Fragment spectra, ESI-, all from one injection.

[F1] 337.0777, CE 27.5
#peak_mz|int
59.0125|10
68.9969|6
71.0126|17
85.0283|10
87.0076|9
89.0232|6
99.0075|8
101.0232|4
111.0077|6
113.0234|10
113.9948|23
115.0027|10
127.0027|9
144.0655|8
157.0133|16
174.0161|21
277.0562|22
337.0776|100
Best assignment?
C12H18O11, seen as [M-H]-. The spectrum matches ascorbyl glucoside, O=C1OC(C(O)CO)C(O)=C1OC1OC(CO)C(O)C(O)C1O (MSI level 2). Regioisomers cannot be ruled out by MS2.
Peaks:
- 115.0027 C4H3O4-
- 127.0027 C5H3O4-
- 157.0133 C6H5O5-
- 174.0161 C6H6O6-•
- 277.0562 C10H13O9- loss of C2H4O2
- 337.0776 C12H17O11- (precursor)

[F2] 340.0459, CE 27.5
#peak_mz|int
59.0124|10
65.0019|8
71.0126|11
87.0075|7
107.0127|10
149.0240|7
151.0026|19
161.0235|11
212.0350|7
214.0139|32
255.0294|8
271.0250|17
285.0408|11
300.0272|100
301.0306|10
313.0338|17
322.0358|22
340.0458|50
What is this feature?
Ion C17H10NO7-, likely [M-H]- of C17H11NO7; structure open. (p = 0.98).
Peaks:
- 149.0240 C8H5O3-
- 161.0235 C9H5O3-
- 285.0408 C15H9O6- loss of C2HNO
- 300.0272 C15H8O7-•
- 340.0458 C17H10NO7- (precursor)

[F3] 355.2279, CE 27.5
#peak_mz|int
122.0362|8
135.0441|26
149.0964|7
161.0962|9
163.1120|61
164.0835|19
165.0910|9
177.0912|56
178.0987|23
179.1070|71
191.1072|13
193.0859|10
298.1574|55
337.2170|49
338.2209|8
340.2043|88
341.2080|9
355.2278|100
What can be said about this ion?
Ion C23H31O3-, likely [M-H]- of C23H32O3; structure open. (p = 0.99).
Peaks:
- 135.0441 C8H7O2-
- 149.0964 C10H13O-
- 161.0962 C11H13O-
- 163.1120 C11H15O-
- 164.0835 C10H12O2-•
- 165.0910 C10H13O2-
- 177.0912 C11H13O2-
- 179.1070 C11H15O2-
- 191.1072 C12H15O2-
- 298.1574 C19H22O3-•
- 337.2170 C23H29O2- loss of H2O
- 340.2043 C22H28O3-•
- 355.2278 C23H31O3- (precursor)

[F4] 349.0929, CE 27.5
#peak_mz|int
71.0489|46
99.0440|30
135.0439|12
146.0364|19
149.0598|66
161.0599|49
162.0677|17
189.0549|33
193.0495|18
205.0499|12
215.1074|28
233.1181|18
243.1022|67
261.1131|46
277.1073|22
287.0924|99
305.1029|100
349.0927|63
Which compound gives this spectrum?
Ion C17H17O8-, likely [M-H]- of C17H18O8; structure open. (p = 0.99).
Peaks:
- 146.0364 C9H6O2-•
- 149.0598 C9H9O2-
- 161.0599 C10H9O2-
- 162.0677 C10H10O2-•
- 189.0549 C11H9O3-
- 205.0499 C11H9O4-
- 215.1074 C14H15O2-
- 233.1181 C14H17O3-
- 243.1022 C15H15O3-
- 261.1131 C15H17O4- loss of C2O4
- 277.1073 C15H17O5- loss of C2O3
- 287.0924 C16H15O5- loss of CH2O3
- 305.1029 C16H17O6- loss of CO2
- 349.0927 C17H17O8- (precursor)

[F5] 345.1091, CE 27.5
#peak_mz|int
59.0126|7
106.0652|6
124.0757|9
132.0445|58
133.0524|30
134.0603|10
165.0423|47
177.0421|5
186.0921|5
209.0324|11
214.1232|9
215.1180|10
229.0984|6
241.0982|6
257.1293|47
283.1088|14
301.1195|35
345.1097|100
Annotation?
Ion C17H17N2O6-, likely [M-H]- of C17H18N2O6; structure open. (p = 0.98).
Peaks:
- 106.0652 C7H8N-
- 132.0445 C8H6NO-
- 133.0524 C8H7NO-•
- 134.0603 C8H8NO-
- 165.0423 C8H7NO3-•
- 186.0921 C12H12NO-
- 209.0324 C9H7NO5-•
- 214.1232 C14H16NO-
- 215.1180 C13H15N2O-
- 229.0984 C13H13N2O2-
- 241.0982 C14H13N2O2-
- 257.1293 C15H17N2O2- loss of C2O4
- 283.1088 C16H15N2O3- loss of CH2O3
- 301.1195 C16H17N2O4- loss of CO2
- 345.1097 C17H17N2O6- (precursor)

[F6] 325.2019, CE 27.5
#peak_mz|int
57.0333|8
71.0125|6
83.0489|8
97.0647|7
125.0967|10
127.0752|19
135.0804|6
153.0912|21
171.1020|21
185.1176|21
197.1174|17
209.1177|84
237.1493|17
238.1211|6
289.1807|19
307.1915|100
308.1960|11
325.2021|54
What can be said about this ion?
Ion C18H29O5-, likely [M-H]- of C18H30O5; structure open. (p = 0.98).
Peaks:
- 125.0967 C8H13O-
- 153.0912 C9H13O2-
- 171.1020 C9H15O3-
- 185.1176 C10H17O3-
- 197.1174 C11H17O3-
- 209.1177 C12H17O3-
- 237.1493 C14H21O3- loss of C4H8O2
- 289.1807 C18H25O3- loss of 2 H2O
- 307.1915 C18H27O4- loss of H2O
- 325.2021 C18H29O5- (precursor)

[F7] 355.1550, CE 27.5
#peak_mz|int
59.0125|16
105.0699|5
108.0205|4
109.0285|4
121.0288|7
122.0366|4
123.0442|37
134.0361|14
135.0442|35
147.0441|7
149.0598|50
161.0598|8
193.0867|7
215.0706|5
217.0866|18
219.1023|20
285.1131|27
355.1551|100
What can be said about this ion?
Ion C21H23O5-, likely [M-H]- of C21H24O5; structure open. (p = 1.00).
Peaks:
- 121.0288 C7H5O2-
- 123.0442 C7H7O2-
- 135.0442 C8H7O2-
- 149.0598 C9H9O2-
- 161.0598 C10H9O2-
- 193.0867 C11H13O3-
- 215.0706 C13H11O3-
- 217.0866 C13H13O3-
- 219.1023 C13H15O3-
- 285.1131 C17H17O4- loss of C4H6O
- 355.1551 C21H23O5- (precursor)

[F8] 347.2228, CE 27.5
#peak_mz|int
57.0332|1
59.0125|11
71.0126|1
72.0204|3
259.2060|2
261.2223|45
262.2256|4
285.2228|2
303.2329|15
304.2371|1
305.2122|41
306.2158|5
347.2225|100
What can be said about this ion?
Ion C21H31O4-, likely [M-H]- of C21H32O4; structure open. (p = 0.99).
Peaks:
- 259.2060 C18H27O- loss of C3H4O3
- 261.2223 C18H29O- loss of C3H2O3
- 303.2329 C20H31O2- loss of CO2
- 305.2122 C19H29O3- loss of C2H2O
- 347.2225 C21H31O4- (precursor)

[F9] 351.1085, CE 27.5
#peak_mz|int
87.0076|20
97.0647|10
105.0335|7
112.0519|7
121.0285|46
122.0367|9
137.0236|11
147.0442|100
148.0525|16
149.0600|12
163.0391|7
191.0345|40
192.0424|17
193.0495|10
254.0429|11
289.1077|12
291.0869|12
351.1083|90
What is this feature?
The ion is C17H19O8-. (p = 0.96).
Peaks:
- 137.0236 C7H5O3-
- 147.0442 C9H7O2-
- 148.0525 C9H8O2-•
- 149.0600 C9H9O2-
- 163.0391 C9H7O3-
- 191.0345 C10H7O4-
- 192.0424 C10H8O4-•
- 254.0429 C11H10O7-•
- 289.1077 C16H17O5- loss of CH2O3
- 291.0869 C15H15O6- loss of C2H4O2
- 351.1083 C17H19O8- (precursor)

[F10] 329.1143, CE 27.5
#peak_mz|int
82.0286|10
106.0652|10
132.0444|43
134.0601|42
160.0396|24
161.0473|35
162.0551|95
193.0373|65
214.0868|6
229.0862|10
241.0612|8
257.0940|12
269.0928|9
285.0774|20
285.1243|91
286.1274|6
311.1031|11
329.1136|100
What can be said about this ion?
Ion C17H17N2O5-, likely [M-H]- of C17H18N2O5; structure open. (p = 0.97).
Peaks:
- 106.0652 C7H8N-
- 160.0396 C9H6NO2-
- 161.0473 C9H7NO2-•
- 162.0551 C9H8NO2-
- 193.0373 C9H7NO4-•
- 214.0868 C13H12NO2-
- 229.0862 C14H13O3-
- 241.0612 C13H9N2O3- loss of C4H8O2
- 257.0940 C14H13N2O3- loss of C3H4O2
- 269.0928 C15H13N2O3- loss of C2H4O2
- 285.0774 C16H13O5- loss of CH4N2
- 285.1243 C16H17N2O3- loss of CO2
- 311.1031 C17H15N2O4- loss of H2O
- 329.1136 C17H17N2O5- (precursor)

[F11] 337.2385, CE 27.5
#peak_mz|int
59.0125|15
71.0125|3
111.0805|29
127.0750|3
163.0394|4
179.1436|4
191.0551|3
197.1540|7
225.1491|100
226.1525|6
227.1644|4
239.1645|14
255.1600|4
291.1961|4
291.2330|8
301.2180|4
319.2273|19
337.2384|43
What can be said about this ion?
The ion is C20H33O4-. (p = 1.00).
Peaks:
- 197.1540 C12H21O2-
- 225.1491 C13H21O3-
- 227.1644 C13H23O3-
- 239.1645 C14H23O3- loss of C6H10O
- 291.2330 C19H31O2- loss of CH2O2
- 319.2273 C20H31O3- loss of H2O
- 337.2384 C20H33O4- (precursor)

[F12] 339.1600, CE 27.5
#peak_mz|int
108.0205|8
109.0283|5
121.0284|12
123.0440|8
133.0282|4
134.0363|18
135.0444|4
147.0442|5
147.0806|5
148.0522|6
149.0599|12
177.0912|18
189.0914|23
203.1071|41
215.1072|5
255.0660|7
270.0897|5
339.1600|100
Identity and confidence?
The ion is C21H23O4-. Likely class: Isoflavonoids. (p = 0.99).
Peaks:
- 135.0444 C8H7O2-
- 147.0442 C9H7O2-
- 147.0806 C10H11O-
- 148.0522 C9H8O2-•
- 149.0599 C9H9O2-
- 177.0912 C11H13O2-
- 189.0914 C12H13O2-
- 203.1071 C13H15O2-
- 215.1072 C14H15O2-
- 255.0660 C15H11O4- loss of C6H12
- 270.0897 C16H14O4-•
- 339.1600 C21H23O4- (precursor)

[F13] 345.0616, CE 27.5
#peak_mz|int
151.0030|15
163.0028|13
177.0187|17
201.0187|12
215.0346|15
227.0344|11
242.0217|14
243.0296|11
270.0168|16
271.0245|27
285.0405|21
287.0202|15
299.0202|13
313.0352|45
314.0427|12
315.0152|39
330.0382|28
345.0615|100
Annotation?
The ion is C17H13O8-. (p = 1.00).
Peaks:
- 177.0187 C9H5O4-
- 215.0346 C12H7O4-
- 227.0344 C13H7O4-
- 243.0296 C13H7O5-
- 285.0405 C15H9O6- loss of C2H4O2
- 313.0352 C16H9O7- loss of CH4O
- 314.0427 C16H10O7-•
- 330.0382 C16H10O8-•
- 345.0615 C17H13O8- (precursor)

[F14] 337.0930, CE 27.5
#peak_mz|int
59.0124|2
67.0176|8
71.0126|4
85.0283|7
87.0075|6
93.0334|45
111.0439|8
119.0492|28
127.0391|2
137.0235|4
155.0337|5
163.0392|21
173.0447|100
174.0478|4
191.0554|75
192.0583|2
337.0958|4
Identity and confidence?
4-P-Coumaroylquinic acid, C16H18O8, [M-H]-, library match (level 2). SMILES O=C(C=Cc1ccc(O)cc1)OC1C(O)CC(O)(C(=O)O)CC1O.
Peaks:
- 137.0235 C7H5O3-
- 163.0392 C9H7O3- coumarate
- 173.0447 C7H9O5-
- 191.0554 C7H11O6- quinate
- 337.0958 C16H17O8- (precursor)

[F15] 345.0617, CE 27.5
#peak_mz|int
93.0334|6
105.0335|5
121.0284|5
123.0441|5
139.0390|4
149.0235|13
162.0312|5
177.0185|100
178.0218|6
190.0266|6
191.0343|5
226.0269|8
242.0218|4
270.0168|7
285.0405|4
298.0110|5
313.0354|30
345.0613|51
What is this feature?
Ion C17H13O8-, likely [M-H]- of C17H14O8; structure open. (p = 0.97).
Peaks:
- 123.0441 C7H7O2-
- 139.0390 C7H7O3-
- 149.0235 C8H5O3-
- 177.0185 C9H5O4-
- 191.0343 C10H7O4-
- 285.0405 C15H9O6- loss of C2H4O2
- 313.0354 C16H9O7- loss of CH4O
- 345.0613 C17H13O8- (precursor)
Candidates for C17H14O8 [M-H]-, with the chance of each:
- 0.44 COC1=CC(O)(c2cc(=O)c3c(O)cc(O)cc3o2)C=C(OC)C1=O
- 0.12 COC(=O)C1=CC(OC)=CC(=O)C12OC(=O)c1c(O)cc(C)cc1O2
- 0.07 Brocaenol B, COC(=O)C12Oc3cccc(O)c3C(=O)C1=C(OC)OC=C(C)C2=O
- 0.06 COC(=O)C1(c2c(OC)oc3cccc(O)c3c2=O)OC=C(C)C1=O
- 0.31 something else

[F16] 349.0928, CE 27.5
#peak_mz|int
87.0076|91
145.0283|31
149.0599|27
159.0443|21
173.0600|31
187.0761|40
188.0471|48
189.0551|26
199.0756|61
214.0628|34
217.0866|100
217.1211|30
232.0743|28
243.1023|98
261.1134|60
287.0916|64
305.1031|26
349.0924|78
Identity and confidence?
Ion C17H17O8-, likely [M-H]- of C17H18O8; structure open. (p = 0.94).
Peaks:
- 149.0599 C9H9O2-
- 159.0443 C10H7O2-
- 173.0600 C11H9O2-
- 187.0761 C12H11O2-
- 188.0471 C11H8O3-•
- 189.0551 C11H9O3-
- 199.0756 C13H11O2-
- 214.0628 C13H10O3-•
- 217.0866 C13H13O3-
- 232.0743 C13H12O4-•
- 243.1023 C15H15O3-
- 261.1134 C15H17O4- loss of C2O4
- 287.0916 C16H15O5- loss of CH2O3
- 305.1031 C16H17O6- loss of CO2
- 349.0924 C17H17O8- (precursor)

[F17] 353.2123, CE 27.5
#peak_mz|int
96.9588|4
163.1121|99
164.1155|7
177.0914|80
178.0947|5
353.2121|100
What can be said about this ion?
Ion C23H29O3-, likely [M-H]- of C23H30O3; structure open. Likely class: Benzene and substituted derivatives. (p = 1.00).
Peaks:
- 163.1121 C11H15O-
- 177.0914 C11H13O2-
- 353.2121 C23H29O3- (precursor)
Candidates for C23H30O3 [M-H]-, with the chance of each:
- 0.10 Cc1cc(Cc2cc(C)cc(C(C)(C)C=O)c2O)c(O)c(C(C)(C)C)c1 (in silico)
- 0.09 Cc1cc(C(C)(C)C)cc(Cc2cc(C(C)(C)C)cc(C=O)c2O)c1O
- 0.04 Cc1cc(Cc2cc(C=O)cc(C(C)(C)C)c2O)c(O)c(C(C)(C)C)c1 (in silico)
- 0.03 bis(3-tert-butyl-2-hydroxy-5-methylphenyl)methanone, Cc1cc(C(=O)c2cc(C)cc(C(C)(C)C)c2O)c(O)c(C(C)(C)C)c1
- 0.74 something else

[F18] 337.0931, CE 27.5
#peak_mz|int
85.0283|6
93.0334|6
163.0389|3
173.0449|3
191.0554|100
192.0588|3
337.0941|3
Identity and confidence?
Level 2: 1,3,4-trihydroxy-5-[(E)-3-(4-hydroxyphenyl)prop-2-enoyl]oxycyclohexane-1-carboxylic acid | C16H18O8 | [M-H]- | O=C(C=Cc1ccc(O)cc1)OC1CC(O)(C(=O)O)CC(O)C1O.
Peaks:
- 173.0449 C7H9O5-
- 191.0554 C7H11O6- quinate
- 337.0941 C16H17O8- (precursor)

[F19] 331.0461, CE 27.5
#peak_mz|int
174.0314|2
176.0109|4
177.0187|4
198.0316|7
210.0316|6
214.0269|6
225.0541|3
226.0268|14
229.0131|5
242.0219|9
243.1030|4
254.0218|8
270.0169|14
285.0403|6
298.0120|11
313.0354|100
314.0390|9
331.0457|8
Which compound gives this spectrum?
The ion is C16H11O8-. (p = 0.99).
Peaks:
- 285.0403 C15H9O6- loss of CH2O2
- 313.0354 C16H9O7- loss of H2O
- 331.0457 C16H11O8- (precursor)

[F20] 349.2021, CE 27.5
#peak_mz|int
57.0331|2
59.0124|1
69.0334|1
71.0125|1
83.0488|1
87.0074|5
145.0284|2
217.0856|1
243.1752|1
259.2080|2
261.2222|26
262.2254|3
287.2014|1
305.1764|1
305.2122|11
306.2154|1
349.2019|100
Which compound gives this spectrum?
Ion C20H29O5-, likely [M-H]- of C20H30O5; structure open. (p = 0.99).
Peaks:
- 261.2222 C18H29O- loss of C2O4
- 305.2122 C19H29O3- loss of CO2
- 349.2019 C20H29O5- (precursor)

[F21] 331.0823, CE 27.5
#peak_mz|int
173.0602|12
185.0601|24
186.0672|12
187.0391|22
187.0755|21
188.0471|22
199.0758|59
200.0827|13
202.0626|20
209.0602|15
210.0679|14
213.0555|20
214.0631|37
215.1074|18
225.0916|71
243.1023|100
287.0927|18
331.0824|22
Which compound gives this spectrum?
Ion C17H15O7-, likely [M-H]- of C17H16O7; structure open. (p = 0.97).
Peaks:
- 173.0602 C11H9O2-
- 185.0601 C12H9O2-
- 187.0391 C11H7O3-
- 187.0755 C12H11O2-
- 188.0471 C11H8O3-•
- 199.0758 C13H11O2-
- 202.0626 C12H10O3-•
- 209.0602 C14H9O2-
- 210.0679 C14H10O2-•
- 213.0555 C13H9O3-
- 214.0631 C13H10O3-•
- 215.1074 C14H15O2-
- 225.0916 C15H13O2-
- 243.1023 C15H15O3- loss of C2O4
- 287.0927 C16H15O5- loss of CO2
- 331.0824 C17H15O7- (precursor)

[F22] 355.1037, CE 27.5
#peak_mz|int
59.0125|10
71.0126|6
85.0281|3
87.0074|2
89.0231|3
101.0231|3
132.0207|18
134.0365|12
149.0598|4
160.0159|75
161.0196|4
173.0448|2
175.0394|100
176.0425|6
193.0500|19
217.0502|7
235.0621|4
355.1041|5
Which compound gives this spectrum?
Ion C16H19O9-, likely [M-H]- of C16H20O9; structure open. Likely class: Cinnamic acids and derivatives. (p = 1.00).
Peaks:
- 134.0365 C8H6O2-•
- 175.0394 C10H7O3-
- 193.0500 C10H9O4-
- 217.0502 C12H9O4-
- 355.1041 C16H19O9- (precursor)
Candidates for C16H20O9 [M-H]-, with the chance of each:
- 0.47 COc1cc(C=CC(=O)OC2C(O)OC(CO)C(O)C2O)ccc1O
- 0.04 HY-N2723, COc1cc(C=CC(=O)OCC2OC(O)C(O)C(O)C2O)ccc1O
- 0.04 Feruloyl Hexoside, COc1cc(C=CC(=O)OC2OC(CO)C(O)C(O)C2O)ccc1O
- 0.45 something else

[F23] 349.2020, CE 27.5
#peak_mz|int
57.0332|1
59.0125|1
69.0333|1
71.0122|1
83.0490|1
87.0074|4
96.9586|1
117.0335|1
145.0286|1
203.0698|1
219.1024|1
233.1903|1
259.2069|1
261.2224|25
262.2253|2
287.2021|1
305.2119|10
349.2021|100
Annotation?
Ion C20H29O5-, likely [M-H]- of C20H30O5; structure open. (p = 0.99).
Peaks:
- 145.0286 C9H5O2-
- 259.2069 C18H27O- loss of C2H2O4
- 261.2224 C18H29O- loss of C2O4
- 305.2119 C19H29O3- loss of CO2
- 349.2021 C20H29O5- (precursor)

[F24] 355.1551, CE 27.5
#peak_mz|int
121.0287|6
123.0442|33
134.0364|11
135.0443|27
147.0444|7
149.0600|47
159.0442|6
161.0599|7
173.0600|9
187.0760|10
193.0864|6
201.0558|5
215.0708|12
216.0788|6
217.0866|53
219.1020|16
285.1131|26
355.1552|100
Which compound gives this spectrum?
Ion C21H23O5-, likely [M-H]- of C21H24O5; structure open. Likely class: Isoflavonoids. (p = 0.99).
Peaks:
- 121.0287 C7H5O2-
- 123.0442 C7H7O2-
- 134.0364 C8H6O2-•
- 135.0443 C8H7O2-
- 147.0444 C9H7O2-
- 149.0600 C9H9O2-
- 159.0442 C10H7O2-
- 161.0599 C10H9O2-
- 173.0600 C11H9O2-
- 187.0760 C12H11O2-
- 193.0864 C11H13O3-
- 201.0558 C12H9O3-
- 215.0708 C13H11O3-
- 216.0788 C13H12O3-•
- 217.0866 C13H13O3-
- 219.1020 C13H15O3-
- 285.1131 C17H17O4- loss of C4H6O
- 355.1552 C21H23O5- (precursor)

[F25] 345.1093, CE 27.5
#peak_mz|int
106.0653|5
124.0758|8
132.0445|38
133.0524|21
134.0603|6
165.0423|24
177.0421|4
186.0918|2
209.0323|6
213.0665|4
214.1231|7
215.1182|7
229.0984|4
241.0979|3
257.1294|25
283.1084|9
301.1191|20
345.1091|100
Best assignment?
Ion C17H17N2O6-, likely [M-H]- of C17H18N2O6; structure open. (p = 0.98).
Peaks:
- 106.0653 C7H8N-
- 124.0758 C7H10NO-
- 132.0445 C8H6NO-
- 133.0524 C8H7NO-•
- 134.0603 C8H8NO-
- 165.0423 C8H7NO3-•
- 177.0421 C9H7NO3-•
- 186.0918 C12H12NO-
- 209.0323 C9H7NO5-•
- 213.0665 C12H9N2O2-
- 214.1231 C14H16NO-
- 215.1182 C13H15N2O-
- 229.0984 C13H13N2O2-
- 241.0979 C14H13N2O2-
- 257.1294 C15H17N2O2- loss of C2O4
- 283.1084 C16H15N2O3- loss of CH2O3
- 301.1191 C16H17N2O4- loss of CO2
- 345.1091 C17H17N2O6- (precursor)

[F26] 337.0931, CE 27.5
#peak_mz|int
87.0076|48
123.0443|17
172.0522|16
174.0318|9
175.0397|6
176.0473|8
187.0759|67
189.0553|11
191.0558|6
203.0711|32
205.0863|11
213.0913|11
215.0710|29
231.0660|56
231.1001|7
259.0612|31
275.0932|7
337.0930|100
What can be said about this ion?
Ion C16H17O8-, likely [M-H]- of C16H18O8; structure open. (p = 0.99).
Peaks:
- 123.0443 C7H7O2-
- 172.0522 C11H8O2-•
- 174.0318 C10H6O3-•
- 175.0397 C10H7O3-
- 176.0473 C10H8O3-•
- 187.0759 C12H11O2-
- 189.0553 C11H9O3-
- 191.0558 C7H11O6-
- 203.0711 C12H11O3-
- 205.0863 C12H13O3-
- 213.0913 C14H13O2-
- 215.0710 C13H11O3-
- 231.0660 C13H11O4-
- 259.0612 C14H11O5- loss of C2H6O3
- 275.0932 C15H15O5- loss of CH2O3
- 337.0930 C16H17O8- (precursor)

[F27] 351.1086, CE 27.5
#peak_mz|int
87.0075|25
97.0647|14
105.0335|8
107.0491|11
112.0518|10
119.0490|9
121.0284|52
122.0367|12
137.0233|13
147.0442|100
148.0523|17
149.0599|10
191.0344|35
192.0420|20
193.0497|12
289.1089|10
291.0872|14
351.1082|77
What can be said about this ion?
The ion is C17H19O8-. (p = 0.96).
Peaks:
- 122.0367 C7H6O2-•
- 147.0442 C9H7O2-
- 148.0523 C9H8O2-•
- 149.0599 C9H9O2-
- 191.0344 C10H7O4-
- 192.0420 C10H8O4-•
- 193.0497 C10H9O4-
- 289.1089 C16H17O5- loss of CH2O3
- 291.0872 C15H15O6- loss of C2H4O2
- 351.1082 C17H19O8- (precursor)

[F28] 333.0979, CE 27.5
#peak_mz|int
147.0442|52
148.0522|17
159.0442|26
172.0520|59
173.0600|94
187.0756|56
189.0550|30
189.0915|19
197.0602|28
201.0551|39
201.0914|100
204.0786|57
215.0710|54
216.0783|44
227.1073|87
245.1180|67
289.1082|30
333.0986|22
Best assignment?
The ion is C17H17O7-. (p = 1.00).
Peaks:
- 147.0442 C9H7O2-
- 148.0522 C9H8O2-•
- 159.0442 C10H7O2-
- 172.0520 C11H8O2-•
- 173.0600 C11H9O2-
- 187.0756 C12H11O2-
- 189.0550 C11H9O3-
- 189.0915 C12H13O2-
- 197.0602 C13H9O2-
- 201.0551 C12H9O3-
- 201.0914 C13H13O2-
- 204.0786 C12H12O3-•
- 215.0710 C13H11O3-
- 216.0783 C13H12O3-•
- 227.1073 C15H15O2-
- 245.1180 C15H17O3- loss of C2O4
- 289.1082 C16H17O5- loss of CO2
- 333.0986 C17H17O7- (precursor)

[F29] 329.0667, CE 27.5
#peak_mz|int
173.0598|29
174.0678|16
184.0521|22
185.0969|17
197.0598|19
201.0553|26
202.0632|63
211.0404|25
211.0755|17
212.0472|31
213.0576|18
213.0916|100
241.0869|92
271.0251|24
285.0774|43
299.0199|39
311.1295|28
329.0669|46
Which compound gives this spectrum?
Ion C17H13O7-, likely [M-H]- of C17H14O7; structure open. (p = 0.99).
Peaks:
- 173.0598 C11H9O2-
- 174.0678 C11H10O2-•
- 184.0521 C12H8O2-•
- 197.0598 C13H9O2-
- 201.0553 C12H9O3-
- 202.0632 C12H10O3-•
- 211.0404 C13H7O3-
- 211.0755 C14H11O2-
- 212.0472 C13H8O3-•
- 213.0916 C14H13O2-
- 241.0869 C15H13O3- loss of C2O4
- 285.0774 C16H13O5- loss of CO2
- 329.0669 C17H13O7- (precursor)
Candidates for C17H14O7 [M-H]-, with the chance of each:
- 0.09 CCC1OC2CC(=O)OC2C23OC12C(=O)c1c(O)cccc1C3=O (in silico)
- 0.08 Nornotatic acid, Cc1cc(O)c(C)c2c1C(=O)Oc1cc(O)c(C(=O)O)c(C)c1O2
- 0.83 something else
